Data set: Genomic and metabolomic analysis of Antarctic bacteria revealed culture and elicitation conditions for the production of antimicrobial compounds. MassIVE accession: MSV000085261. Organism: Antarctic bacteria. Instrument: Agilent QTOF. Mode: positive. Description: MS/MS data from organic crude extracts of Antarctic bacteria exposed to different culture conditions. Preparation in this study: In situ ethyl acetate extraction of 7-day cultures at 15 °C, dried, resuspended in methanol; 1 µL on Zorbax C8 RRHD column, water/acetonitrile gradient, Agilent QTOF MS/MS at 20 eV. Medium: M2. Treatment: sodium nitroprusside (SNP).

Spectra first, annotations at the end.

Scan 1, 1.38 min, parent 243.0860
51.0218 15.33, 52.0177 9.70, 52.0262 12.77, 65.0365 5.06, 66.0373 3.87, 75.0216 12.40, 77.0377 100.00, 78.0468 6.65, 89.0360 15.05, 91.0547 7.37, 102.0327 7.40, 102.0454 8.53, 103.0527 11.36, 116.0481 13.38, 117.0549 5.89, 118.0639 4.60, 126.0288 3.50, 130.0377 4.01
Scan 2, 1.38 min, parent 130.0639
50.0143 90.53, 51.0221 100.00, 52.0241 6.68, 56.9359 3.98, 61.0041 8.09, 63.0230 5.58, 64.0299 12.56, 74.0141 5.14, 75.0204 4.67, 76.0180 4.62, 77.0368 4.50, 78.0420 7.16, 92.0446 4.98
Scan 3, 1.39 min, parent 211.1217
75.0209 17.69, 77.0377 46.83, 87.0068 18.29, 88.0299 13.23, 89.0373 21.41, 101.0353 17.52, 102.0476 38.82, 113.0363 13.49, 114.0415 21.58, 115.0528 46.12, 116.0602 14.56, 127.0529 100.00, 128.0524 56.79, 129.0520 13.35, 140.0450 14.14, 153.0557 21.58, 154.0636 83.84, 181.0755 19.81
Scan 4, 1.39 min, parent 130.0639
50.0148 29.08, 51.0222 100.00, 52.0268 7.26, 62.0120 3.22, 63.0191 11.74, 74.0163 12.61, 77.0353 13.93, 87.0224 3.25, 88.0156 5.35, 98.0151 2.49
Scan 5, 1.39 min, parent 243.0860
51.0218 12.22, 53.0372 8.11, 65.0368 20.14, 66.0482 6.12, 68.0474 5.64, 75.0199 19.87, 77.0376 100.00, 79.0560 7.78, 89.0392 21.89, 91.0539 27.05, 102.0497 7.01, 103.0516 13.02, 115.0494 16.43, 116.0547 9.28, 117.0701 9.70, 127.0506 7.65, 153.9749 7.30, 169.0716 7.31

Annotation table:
1 (243.0860): [M+H]+ of C12H10N4O2. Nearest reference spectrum lumichrome, Cc1cc2nc3[nH]c(=O)[nH]c(=O)c3nc2cc1C; the fit is partial, so an isomer is as likely.
Fragment ions: 51.0218 = C4H3+; 52.0177 = C3H2N+; 77.0377 = C6H5+; 91.0547 = C7H7+; 102.0327 = C7H4N+; 103.0527 = C8H7+; 116.0481 = C8H6N+; 118.0639 = C8H8N+
2 (130.0639): [M+H]+ of Quinoline (C9H7N); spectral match. c1ccc2ncccc2c1.
Fragment ions: 51.0221 = C4H3+; 63.0230 = C5H3+; 77.0368 = C6H5+ phenyl
3 (211.1217): Likely formula C14H14N2 ([M+H]+, ion C14H15N2+).
Structure candidates for C14H14N2 [M+H]+, most likely first: 1-propyl-9H-pyrido[3,4-b]indole, CCCc1nccc2c1[nH]c1ccccc12: 0.41; other: 0.59
Fragment ions: 77.0377 = C6H5+; 89.0373 = C7H5+; 115.0528 = C9H7+; 127.0529 = C10H7+; 154.0636 = C11H8N+; 181.0755 = C12H9N2+
4 (130.0639): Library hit: Quinoline; C9H7N; [M+H]+; c1ccc2ncccc2c1.
Fragment ions: 51.0222 = C4H3+
5 (243.0860): Likely formula C12H10N4O2 ([M+H]+, ion C12H11N4O2+). Estimated probability 0.75.
Structure candidates for C12H10N4O2 [M+H]+, most likely first: lumichrome, Cc1cc2nc3[nH]c(=O)[nH]c(=O)c3nc2cc1C: 0.10; 2-diazo-1-[2-(2-diazoacetyl)-3-ethylphenyl]ethanone, CCc1cccc(C(=O)C=[N+]=[N-])c1C(=O)C=[N+]=[N-]: 0.04; other: 0.86
Fragment ions: 51.0218 = C4H3+; 53.0372 = C4H5+; 65.0368 = C5H5+; 77.0376 = C6H5+; 89.0392 = C7H5+; 91.0539 = C7H7+; 115.0494 = C4H7N2O2+; 117.0701 = C9H9+; 127.0506 = C5H7N2O2+
